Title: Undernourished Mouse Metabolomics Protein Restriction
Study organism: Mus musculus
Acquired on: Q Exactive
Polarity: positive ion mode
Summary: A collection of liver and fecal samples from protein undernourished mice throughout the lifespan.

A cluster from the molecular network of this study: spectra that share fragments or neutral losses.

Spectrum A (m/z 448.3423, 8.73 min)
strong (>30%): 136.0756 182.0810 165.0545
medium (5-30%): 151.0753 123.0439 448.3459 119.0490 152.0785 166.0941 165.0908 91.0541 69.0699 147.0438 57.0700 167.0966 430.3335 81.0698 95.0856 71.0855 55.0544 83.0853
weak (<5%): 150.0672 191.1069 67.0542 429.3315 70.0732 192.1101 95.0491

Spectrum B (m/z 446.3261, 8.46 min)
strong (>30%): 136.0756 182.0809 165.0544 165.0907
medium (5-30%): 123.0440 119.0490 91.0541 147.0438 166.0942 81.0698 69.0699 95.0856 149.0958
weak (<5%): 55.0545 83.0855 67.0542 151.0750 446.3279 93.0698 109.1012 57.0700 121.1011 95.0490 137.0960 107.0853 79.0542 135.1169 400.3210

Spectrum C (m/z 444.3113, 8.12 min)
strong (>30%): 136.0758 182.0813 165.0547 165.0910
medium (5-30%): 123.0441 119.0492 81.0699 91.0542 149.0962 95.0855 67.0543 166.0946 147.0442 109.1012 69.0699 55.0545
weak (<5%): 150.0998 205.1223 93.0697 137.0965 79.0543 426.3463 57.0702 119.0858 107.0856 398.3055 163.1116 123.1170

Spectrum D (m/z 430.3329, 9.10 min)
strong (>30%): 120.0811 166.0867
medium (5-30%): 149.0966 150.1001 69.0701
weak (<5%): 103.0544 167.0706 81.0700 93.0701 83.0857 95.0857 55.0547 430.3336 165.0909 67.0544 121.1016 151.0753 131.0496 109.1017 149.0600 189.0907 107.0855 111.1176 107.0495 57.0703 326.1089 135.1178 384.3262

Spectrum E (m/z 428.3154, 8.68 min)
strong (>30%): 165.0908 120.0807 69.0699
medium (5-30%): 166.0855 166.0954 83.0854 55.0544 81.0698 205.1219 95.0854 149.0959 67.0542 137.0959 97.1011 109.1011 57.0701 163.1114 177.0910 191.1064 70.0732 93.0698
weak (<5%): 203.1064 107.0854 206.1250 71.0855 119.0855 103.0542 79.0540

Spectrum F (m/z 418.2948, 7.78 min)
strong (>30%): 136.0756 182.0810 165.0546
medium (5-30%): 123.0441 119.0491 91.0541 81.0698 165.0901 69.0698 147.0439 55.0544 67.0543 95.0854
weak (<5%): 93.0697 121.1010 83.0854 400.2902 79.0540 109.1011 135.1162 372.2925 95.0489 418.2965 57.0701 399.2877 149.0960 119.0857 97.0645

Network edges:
C to B: +2.0148, +H2
C to A: +4.0310, +H4
E to C: +15.9959, +O
F to B: +28.0313, +C2H4
D to B: +15.9932, +O

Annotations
C: Characteristic ions: 136.0758 tyrosine immonium. FA 18:2 amide of tyrosine, C27H41NO4, [M+H]+ (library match).
B: Assigned ions: 182.0809 C9H12NO3+, 165.0544 C9H9O3+, 136.0756 C8H10NO+. The ion is C27H44NO4+. Likely class: Carboxylic acids and derivatives.
A: The ion is C27H46NO4+.
E: FA 18:2 amide of phenylalanine, C27H41NO3, [M+H]+ (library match).
F: Likely formula C25H39NO4 ([M+H]+, ion C25H40NO4+).
D: Likely formula C27H43NO3 ([M+H]+, ion C27H44NO3+).
